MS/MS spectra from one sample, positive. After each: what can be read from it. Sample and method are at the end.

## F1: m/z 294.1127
- 73.029 -- 603 C3H5O2+
- 107.050 -- 1471 C7H7O+ loss of C11H9NO2
- 130.066 -- 9999 C9H8N+ loss of C9H8O3
- 131.069 -- 1125
- 158.061 -- 455 C10H8NO+ loss of C8H8O2
- 200.071 -- 452 C12H10NO2+ loss of C6H6O
- 206.097 -- 957 C15H12N+ loss of C3H4O3
- 234.092 -- 2484 C16H12NO+ loss of C2H4O2
- 235.096 -- 711
- 248.108 -- 488 C17H14NO+ loss of CH2O2
- 294.112 -- 1932 C18H16NO3+ precursor
ID: Likely formula C18H15NO3 ([M+H]+, ion C18H16NO3+). (p = 0.91). Eluted at 8.8 min.

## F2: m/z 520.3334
- 87.045 -- 898 C4H7O2+
- 89.060 -- 9999 C4H9O2+
- 90.064 -- 404
- 133.086 -- 4528 C6H13O3+
- 177.113 -- 1560 C8H17O4+
- 221.140 -- 489 C10H21O5+
- 503.308 -- 5483 C22H47O12+ loss of NH3
- 504.311 -- 1925
- 520.335 -- 2331 C22H50NO12+ precursor
ID: C22H46O12, [M+NH4]+: undecaethylene glycol or an isomer (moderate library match). OCCOCCOCCOCCOCCOCCOCCOCCOCCOCCOCCO. Class: Organic oxygen compounds > Organooxygen compounds. Eluted at 8.9 min.

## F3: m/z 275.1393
- 67.055 -- 911 C5H7+
- 69.071 -- 488 C5H9+
- 71.050 -- 499 C4H7O+
- 81.071 -- 1132 C6H9+ loss of C9H10N2O3
- 84.082 -- 8485 C5H10N+ loss of C10H9NO3
- 91.055 -- 464 C7H7+ loss of C8H12N2O3
- 93.071 -- 868 C7H9+ loss of C8H10N2O3
- 95.086 -- 2154 C7H11+ loss of C8H8N2O3
- 101.060 -- 594 C5H9O2+ loss of C10H10N2O
- 102.092 -- 2751 C5H12NO+ loss of C10H7NO2
- 105.070 -- 537 C8H9+ loss of C7H10N2O3
- 107.050 -- 632 C7H7O+ loss of C8H12N2O2
- 107.086 -- 578 C8H11+ loss of C7H8N2O3
- 109.102 -- 941 C8H13+ loss of C7H6N2O3
- 119.086 -- 765 C9H11+ loss of C6H8N2O3
- 121.102 -- 818 C9H13+ loss of C6H6N2O3
- 130.066 -- 2702 C9H8N+ loss of C6H11NO3
- 130.087 -- 7255 C6H12NO2+ loss of C9H7NO
- 131.089 -- 523
- 133.102 -- 494 C10H13+ loss of C5H6N2O3
- 169.076 -- 987 C11H9N2+ loss of C4H10O3
- 172.113 -- 9999 C12H14N+ loss of C3H5NO3
- 173.117 -- 2057
- 175.149 -- 623 C13H19+ loss of C2N2O3
- 195.138 -- 726
- 203.144 -- 497 C14H19O+ loss of CN2O2
- 211.123 -- 1256 C14H15N2+ loss of CH2O2 + H2O
- 213.150 -- 1540
- 221.154 -- 943
- 229.134 -- 6249 C14H17N2O+ loss of CH2O2
- 230.137 -- 1110
- 231.160 -- 592
- 239.165 -- 704
- 257.129 -- 3899 C15H17N2O2+ loss of H2O
- 258.133 -- 897
- 275.139 -- 5507 C15H19N2O3+ precursor
ID: Likely formula C15H18N2O3 ([M+H]+, ion C15H19N2O3+). (p = 0.99). Eluted at 8.7 min.

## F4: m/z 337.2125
- 72.082 -- 9999 C4H10N+
- 73.085 -- 430
- 84.082 -- 1047 C5H10N+
- 86.097 -- 1091 C5H12N+
- 107.050 -- 9438 C7H7O+
- 108.053 -- 723
- 126.092 -- 1006 C7H12NO+
- 132.103 -- 834 C6H14NO2+
- 231.171 -- 7773 C11H23N2O3+ loss of C7H6O
- 232.174 -- 1064
- 337.214 -- 1153 C18H29N2O4+ precursor
ID: Likely formula C18H28N2O4 ([M+H]+, ion C18H29N2O4+). Class: Carboxylic acids and derivatives. (p = 0.99). Eluted at 9.0 min.

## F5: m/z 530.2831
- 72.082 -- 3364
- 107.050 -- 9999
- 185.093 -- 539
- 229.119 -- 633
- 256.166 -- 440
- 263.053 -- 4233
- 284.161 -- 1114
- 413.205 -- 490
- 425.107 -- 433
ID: Not annotated. Eluted at 8.8 min.

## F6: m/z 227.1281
- 69.034 -- 1218 C4H5O+ loss of C8H14O3
- 69.071 -- 1371 C5H9+ loss of C7H10O4
- 71.050 -- 2451 C4H7O+ loss of C8H12O3
- 81.071 -- 1495 C6H9+ loss of C6H10O4
- 83.050 -- 1227 C5H7O+ loss of C7H12O3
- 83.086 -- 1033 C6H11+ loss of C6H8O4
- 85.066 -- 1749 C5H9O+ loss of C7H10O3
- 91.055 -- 1214 C7H7+ loss of C5H12O4
- 93.071 -- 1532 C7H9+ loss of C5H10O4
- 95.086 -- 1723 C7H11+ loss of C5H8O4
- 96.081 -- 1348
- 97.066 -- 1188 C6H9O+ loss of C6H10O3
- 99.045 -- 9999 C5H7O2+ loss of C7H12O2
- 100.113 -- 9633
- 107.086 -- 2566 C8H11+ loss of C4H8O4
- 109.066 -- 1134 C7H9O+ loss of C5H10O3
- 109.101 -- 1482 C8H13+ loss of C4H6O4
- 111.045 -- 1653 C6H7O2+ loss of C6H12O2
- 114.092 -- 1054
- 121.065 -- 1261 C8H9O+ loss of C4H10O3
- 121.102 -- 2416 C9H13+ loss of C3H6O4
- 123.081 -- 1557 C8H11O+ loss of C4H8O3
- 123.117 -- 1371 C9H15+ loss of C3H4O4
- 125.097 -- 4841 C8H13O+ loss of C4H6O3
- 126.055 -- 1546
- 133.102 -- 1600 C10H13+ loss of C2H6O4
- 149.097 -- 2351 C10H13O+ loss of C2H6O3
- 149.133 -- 1199 C11H17+ loss of CH2O4
- 151.112 -- 1504 C10H15O+ loss of C2H4O3
- 153.091 -- 1622 C9H13O2+ loss of C3H6O2
- 167.071 -- 3476 C9H11O3+ loss of C3H8O
- 177.055 -- 1255
- 183.138 -- 2075 C11H19O2+ loss of CO2
- 191.144 -- 1398
- 209.153 -- 1406
- 209.167 -- 1225
ID: Likely formula C12H18O4 ([M+H]+, ion C12H19O4+). (p = 0.95). Eluted at 8.9 min.

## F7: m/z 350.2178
- 85.029 -- 1254 C4H5O2+
- 93.071 -- 5097 C7H9+
- 95.086 -- 4909 C7H11+
- 107.086 -- 4167 C8H11+
- 135.117 -- 9999 C10H15+
- 136.121 -- 1330
- 153.128 -- 2438 C10H17O+ loss of C6H15NO6
- 211.075 -- 1012
- 221.061 -- 824
- 222.068 -- 493
- 238.063 -- 1194
- 241.050 -- 1116
- 318.029 -- 462
- 319.035 -- 623
- 320.045 -- 990
- 336.040 -- 1592
ID: Likely formula C16H28O7 ([M+NH4]+, ion C16H32NO7+). Class: Prenol lipids. (p = 1.00). Eluted at 8.9 min.

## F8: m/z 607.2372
- 189.053 -- 1875 C9H10NaO3+
- 190.059 -- 324
- 429.152 -- 223
- 430.158 -- 116
- 444.177 -- 516 C22H29NaO8+•
- 445.185 -- 2568 C22H30NaO8+ loss of C6H10O5
- 446.188 -- 586
- 607.238 -- 9999 C28H40NaO13+ precursor
ID: Likely formula C28H40O13 ([M+Na]+, ion C28H40NaO13+). Class: Lignan glycosides. (p = 0.97). Eluted at 8.8 min.
Candidates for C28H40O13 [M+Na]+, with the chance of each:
  0.45 COc1cc(CC(CO)C(CO)Cc2cc(OC)c(OC3OC(CO)C(O)C(O)C3O)c(OC)c2)cc(OC)c1O
  0.04 COCC(Cc1cc(OC)c(O)c(OC)c1)C(COC1OC(CO)C(O)C(O)C1O)Cc1cc(O)c(O)c(OC)c1
  0.03 COc1cc(CC(CO)C(COC2OC(CO)C(O)C(O)C2O)Cc2cc(OC)c(O)c(OC)c2)cc(OC)c1O
  0.48 none of these

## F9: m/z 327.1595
- 70.066 -- 778
- 89.060 -- 530
- 98.985 -- 4433
- 103.055 -- 1203 C8H7+
- 105.071 -- 693 C8H9+
- 107.050 -- 691 C7H7O+
- 112.076 -- 467
- 121.065 -- 884 C8H9O+
- 131.050 -- 1892 C9H7O+ loss of C11H16O3
- 133.065 -- 3838 C9H9O+ loss of C11H14O3
- 135.081 -- 1226 C9H11O+ loss of C11H12O3
- 137.060 -- 9999 C8H9O2+ loss of C12H14O2
- 138.064 -- 984
- 145.065 -- 857 C10H9O+ loss of C10H14O3
- 151.076 -- 1272 C9H11O2+ loss of C11H12O2
- 163.076 -- 5922 C10H11O2+ loss of C10H12O2
- 164.080 -- 817
- 165.054 -- 475
- 166.086 -- 548
- 174.993 -- 1030
- 222.113 -- 1031
- 250.108 -- 1356
- 251.113 -- 446
- 263.107 -- 448 C18H15O2+ loss of C2H8O2
- 267.135 -- 1131
- 274.109 -- 460
- 292.119 -- 1290
- 295.133 -- 1830 C19H19O3+ loss of CH4O
- 296.137 -- 623
- 327.159 -- 3061 C20H23O4+ precursor
ID: Ion formula C20H23O4+; adduct and structure open. (p = 0.99). Eluted at 8.8 min.
Candidates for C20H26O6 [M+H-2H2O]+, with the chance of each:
  0.20 Secoisolariciresinol, COc1cc(CC(CO)C(CO)Cc2ccc(O)c(OC)c2)ccc1O
  0.80 none of these

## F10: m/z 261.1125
- 59.050 -- 3568 C3H7O+
- 67.055 -- 1062 C5H7+ loss of C10H10O4
- 69.071 -- 831 C5H9+ loss of C10H8O4
- 71.050 -- 748 C4H7O+ loss of C11H10O3
- 81.034 -- 2667 C5H5O+ loss of C10H12O3
- 81.071 -- 1225 C6H9+ loss of C9H8O4
- 86.097 -- 941
- 91.055 -- 753 C7H7+ loss of C8H10O4
- 93.070 -- 1397 C7H9+ loss of C8H8O4
- 95.013 -- 796 C5H3O2+ loss of C10H14O2
- 95.086 -- 1302 C7H11+ loss of C8H6O4
- 107.050 -- 8739 C7H7O+ loss of C8H10O3
- 108.045 -- 702
- 108.053 -- 824
- 109.029 -- 3519 C6H5O2+ loss of C9H12O2
- 110.061 -- 1086
- 116.053 -- 695
- 120.082 -- 739
- 121.065 -- 3286 C8H9O+ loss of C7H8O3
- 131.050 -- 1349 C9H7O+ loss of C6H10O3
- 137.060 -- 2388 C8H9O2+ loss of C7H8O2
- 137.071 -- 850
- 149.024 -- 3828 C8H5O3+ loss of C7H12O
- 149.060 -- 1414 C9H9O2+ loss of C6H8O2
- 151.075 -- 850 C9H11O2+ loss of C6H6O2
- 159.081 -- 1017 C11H11O+ loss of C4H6O3
- 167.071 -- 9999 C9H11O3+ loss of C6H6O
- 184.096 -- 790
- 191.107 -- 819 C12H15O2+ loss of C3H2O2
- 201.128 -- 917
- 202.088 -- 796
- 216.102 -- 4115
- 243.116 -- 5952
- 243.138 -- 820
- 244.097 -- 3678
- 244.118 -- 1022
ID: Likely formula C15H16O4 ([M+H]+, ion C15H17O4+). (p = 0.93). Eluted at 8.9 min.

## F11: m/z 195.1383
- 67.055 -- 1002 C5H7+ loss of C7H12O2
- 69.071 -- 563 C5H9+ loss of C7H10O2
- 79.055 -- 2925 C6H7+ loss of C6H12O2
- 81.071 -- 3012 C6H9+ loss of C6H10O2
- 89.060 -- 441
- 91.055 -- 1070 C7H7+ loss of C5H12O2
- 93.071 -- 7812 C7H9+ loss of C5H10O2
- 94.074 -- 796
- 95.086 -- 2428 C7H11+ loss of C5H8O2
- 105.071 -- 710 C8H9+ loss of C4H10O2
- 106.074 -- 522
- 107.086 -- 2727 C8H11+ loss of C4H8O2
- 117.070 -- 479 C9H9+ loss of C3H10O2
- 121.065 -- 2027 C8H9O+ loss of C4H10O
- 121.102 -- 617 C9H13+ loss of C3H6O2
- 131.086 -- 437 C10H11+ loss of C2H8O2
- 133.102 -- 1669 C10H13+ loss of C2H6O2
- 135.081 -- 1201 C9H11O+ loss of C3H8O
- 135.117 -- 9999 C10H15+ loss of C2H4O2
- 136.121 -- 1450
- 137.060 -- 593 C8H9O2+ loss of C4H10
- 139.076 -- 475 C8H11O2+ loss of C4H8
- 149.108 -- 835
- 149.133 -- 1603 C11H17+ loss of CH2O2
- 151.123 -- 1052
- 153.092 -- 458 C9H13O2+ loss of C3H6
- 159.117 -- 1295 C12H15+ loss of 2 H2O
- 177.128 -- 3371 C12H17O+ loss of H2O
- 178.086 -- 509
- 178.132 -- 564
- 195.139 -- 1876 C12H19O2+ precursor
ID: Ion formula C12H19O2+; adduct and structure open. (p = 1.00). Eluted at 8.7 min.

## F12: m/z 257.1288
- 67.055 -- 181 C5H7+ loss of C10H10N2O2
- 69.071 -- 322 C5H9+ loss of C10H8N2O2
- 79.055 -- 113 C6H7+ loss of C9H10N2O2
- 81.071 -- 155 C6H9+ loss of C9H8N2O2
- 83.037 -- 130
- 84.045 -- 103 C4H6NO+ loss of C11H11NO
- 91.055 -- 149 C7H7+ loss of C8H10N2O2
- 93.058 -- 183
- 93.071 -- 209 C7H9+ loss of C8H8N2O2
- 95.061 -- 1537 C5H7N2+ loss of C10H10O2
- 95.086 -- 383 C7H11+ loss of C8H6N2O2
- 96.069 -- 136
- 101.060 -- 135 C5H9O2+ loss of C10H8N2
- 105.070 -- 96 C8H9+ loss of C7H8N2O2
- 108.069 -- 159
- 109.077 -- 413 C6H9N2+ loss of C9H8O2
- 109.102 -- 165 C8H13+ loss of C7H4N2O2
- 119.086 -- 200 C9H11+ loss of C6H6N2O2
- 120.069 -- 662 C7H8N2+•
- 121.076 -- 107 C7H9N2+ loss of C8H8O2
- 125.048 -- 2365 C6H7NO2+•
- 126.051 -- 112
- 129.055 -- 101
- 148.064 -- 244 C8H8N2O+•
- 155.107 -- 174
- 166.074 -- 599 C8H10N2O2+•
- 175.148 -- 167
- 183.102 -- 210
- 197.060 -- 276 C13H9O2+ loss of C2H8N2
- 203.143 -- 103
- 211.124 -- 821 C14H15N2+ loss of CH2O2
- 212.127 -- 214
- 221.154 -- 132
- 225.055 -- 350
- 239.166 -- 148
- 257.129 -- 9999 C15H17N2O2+ precursor
ID: Ion formula C15H17N2O2+; adduct and structure open. (p = 0.95). Eluted at 8.9 min.

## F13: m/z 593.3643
- 72.082 -- 181 C4H10N+
- 86.097 -- 385 C5H12N+
- 151.048 -- 218 C5H8N2NaO2+
- 154.084 -- 213
- 164.068 -- 304 C7H11NNaO2+
- 169.059 -- 181 C5H10N2NaO3+
- 185.165 -- 154 C10H21N2O+
- 252.169 -- 138 C11H23N3NaO2+
- 253.153 -- 1004
- 320.232 -- 987
- 321.234 -- 168
- 347.243 -- 380
- 366.237 -- 1749 C14H32N5O6+
- 367.241 -- 319
- 419.300 -- 2612
- 420.303 -- 690
- 446.311 -- 161
- 447.295 -- 224 C19H39N6O6+ loss of C8H11NaO
- 465.306 -- 1423
- 466.309 -- 384
- 548.343 -- 1468 C26H47N5NaO6+ loss of CH3NO
- 549.346 -- 478
- 576.339 -- 225 C27H47N5NaO7+ loss of NH3
- 593.365 -- 9999 C27H50N6NaO7+ precursor
ID: Likely formula C27H50N6O7 ([M+Na]+, ion C27H50N6NaO7+). Class: Carboxylic acids and derivatives. (p = 0.99). Eluted at 8.9 min.

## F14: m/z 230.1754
- 55.055 -- 529 C4H7+ loss of C8H17NO3
- 69.034 -- 2261 C4H5O+ loss of C8H19NO2
- 70.066 -- 446 C4H8N+ loss of C8H16O3
- 72.082 -- 9999 C4H10N+ loss of C8H14O3
- 81.034 -- 1739 C5H5O+ loss of C7H19NO2
- 81.071 -- 483 C6H9+ loss of C6H15NO3
- 85.029 -- 1339 C4H5O2+ loss of C8H19NO
- 86.061 -- 658 C4H8NO+ loss of C8H16O2
- 86.097 -- 1576 C5H12N+ loss of C7H12O3
- 87.008 -- 816 C3H3O3+ loss of C9H21N
- 87.045 -- 496 C4H7O2+ loss of C8H17NO
- 91.055 -- 814 C7H7+ loss of C5H17NO3
- 95.086 -- 507 C7H11+ loss of C5H13NO3
- 97.029 -- 3108 C5H5O2+ loss of C7H19NO
- 98.061 -- 2175 C5H8NO+ loss of C7H16O2
- 99.045 -- 1478 C5H7O2+ loss of C7H17NO
- 105.019 -- 722
- 109.029 -- 1014 C6H5O2+ loss of C6H19NO
- 116.071 -- 1993 C5H10NO2+ loss of C7H14O
- 127.039 -- 1111
- 132.102 -- 724 C6H14NO2+ loss of C6H10O
- 184.076 -- 1767
- 184.170 -- 2903 C11H22NO+ loss of CH2O2
- 185.175 -- 492
- 212.108 -- 655
- 213.066 -- 728
- 230.175 -- 1356 C12H24NO3+ precursor
ID: Likely formula C12H23NO3 ([M+H]+, ion C12H24NO3+). Class: Carboxylic acids and derivatives. (p = 0.97). Eluted at 8.9 min.

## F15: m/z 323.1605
- 70.066 -- 535 C4H8N+
- 107.050 -- 9999 C7H7O+
- 108.053 -- 905
- 122.061 -- 3862 C7H8NO+
- 123.056 -- 3022 C6H7N2O+
- 130.065 -- 547 C9H8N+ loss of C7H15NO5
- 138.092 -- 8529 C8H12NO+ loss of C8H11NO4
- 139.095 -- 539
- 144.081 -- 2201 C10H10N+ loss of C6H13NO5
- 145.076 -- 1642 C9H9N2+ loss of C7H14O5
- 146.097 -- 570 C10H12N+ loss of C6H11NO5
- 150.055 -- 2922 C8H8NO2+ loss of C8H15NO3
- 151.058 -- 472
- 158.084 -- 707
- 161.060 -- 464 C10H9O2+ loss of C6H14N2O3
- 168.066 -- 1169 C8H10NO3+ loss of C8H13NO2
- 171.093 -- 1003 C11H11N2+ loss of C5H12O5
- 173.108 -- 5327 C11H13N2+ loss of C5H10O5
- 174.111 -- 956
- 191.082 -- 845 C10H11N2O2+ loss of C6H12O3
- 217.098 -- 6694 C12H13N2O2+ loss of C4H10O3
- 218.101 -- 965
- 245.130 -- 419 C14H17N2O2+ loss of C2H6O3
- 248.066 -- 556
- 251.083 -- 1157
ID: Best ion formula, uncertain: C16H23N2O5+. Another ion of the same compound would help confirm this. (p = 0.61). Eluted at 8.8 min.

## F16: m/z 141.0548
- 81.034 -- 1927 C5H5O+ loss of C2H4O2
- 95.050 -- 718 C6H7O+ loss of CH2O2
- 109.029 -- 9999 C6H5O2+ loss of CH4O
- 110.032 -- 1244
- 141.055 -- 1568 C7H9O3+ precursor
ID: Likely formula C7H8O3 ([M+H]+, ion C7H9O3+). (p = 1.00). Eluted at 9.0 min.
Candidates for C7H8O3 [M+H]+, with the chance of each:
  0.38 3-Methoxycatechol, COc1cccc(O)c1O
  0.22 3-hydroxy-6-methoxycyclohexa-2,4-dien-1-one, COC1C=CC(O)=CC1=O
  0.14 2-methoxycyclohex-4-ene-1,3-dione, COC1C(=O)C=CCC1=O
  0.09 4-hydroxy-5-methoxycyclohexa-2,4-dien-1-one, COC1=C(O)C=CC(=O)C1
  0.04 4-Methoxybenzene-1,2-diol, COc1ccc(O)c(O)c1
  0.13 none of these

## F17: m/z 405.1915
- 105.071 -- 563 C8H9+
- 107.050 -- 855 C7H7O+
- 121.065 -- 506 C8H9O+
- 123.044 -- 402 C7H7O2+
- 131.050 -- 728 C9H7O+
- 133.064 -- 545
- 137.060 -- 928 C8H9O2+
- 161.060 -- 839 C10H9O2+
- 163.076 -- 1263 C10H11O2+
- 167.071 -- 9999 C9H11O3+
- 168.075 -- 903
- 179.070 -- 413
- 181.086 -- 413
- 193.087 -- 1914 C11H13O3+
- 355.155 -- 900 C21H23O5+ loss of CH6O2
- 387.181 -- 452
- 405.193 -- 1068 C22H29O7+ precursor
ID: Ion formula C22H29O7+; adduct and structure open. (p = 1.00). Eluted at 8.8 min.

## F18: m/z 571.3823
- 72.082 -- 5385 C4H10N+
- 84.045 -- 518 C4H6NO+
- 86.097 -- 9999 C5H12N+
- 87.100 -- 437
- 130.050 -- 2423 C5H8NO3+
- 147.077 -- 4360 C5H11N2O3+
- 185.165 -- 4780 C10H21N2O+
- 186.169 -- 453
- 213.160 -- 4177 C11H21N2O2+
- 214.164 -- 461
- 246.145 -- 3632 C10H20N3O4+
- 326.245 -- 1637 C15H30N6O2+•
- 359.230 -- 750
- 397.318 -- 449 C21H41N4O3+ loss of C6H10N2O4
- 425.313 -- 2101 C22H41N4O4+ loss of C5H10N2O3
- 426.316 -- 638
- 571.383 -- 3027 C27H51N6O7+ precursor
ID: Likely formula C27H50N6O7 ([M+H]+, ion C27H51N6O7+). (p = 0.99). Eluted at 8.9 min.

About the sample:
Organism: Cyrtopodium glutiniferum
MS platform: Q Exactive Plus
Preparation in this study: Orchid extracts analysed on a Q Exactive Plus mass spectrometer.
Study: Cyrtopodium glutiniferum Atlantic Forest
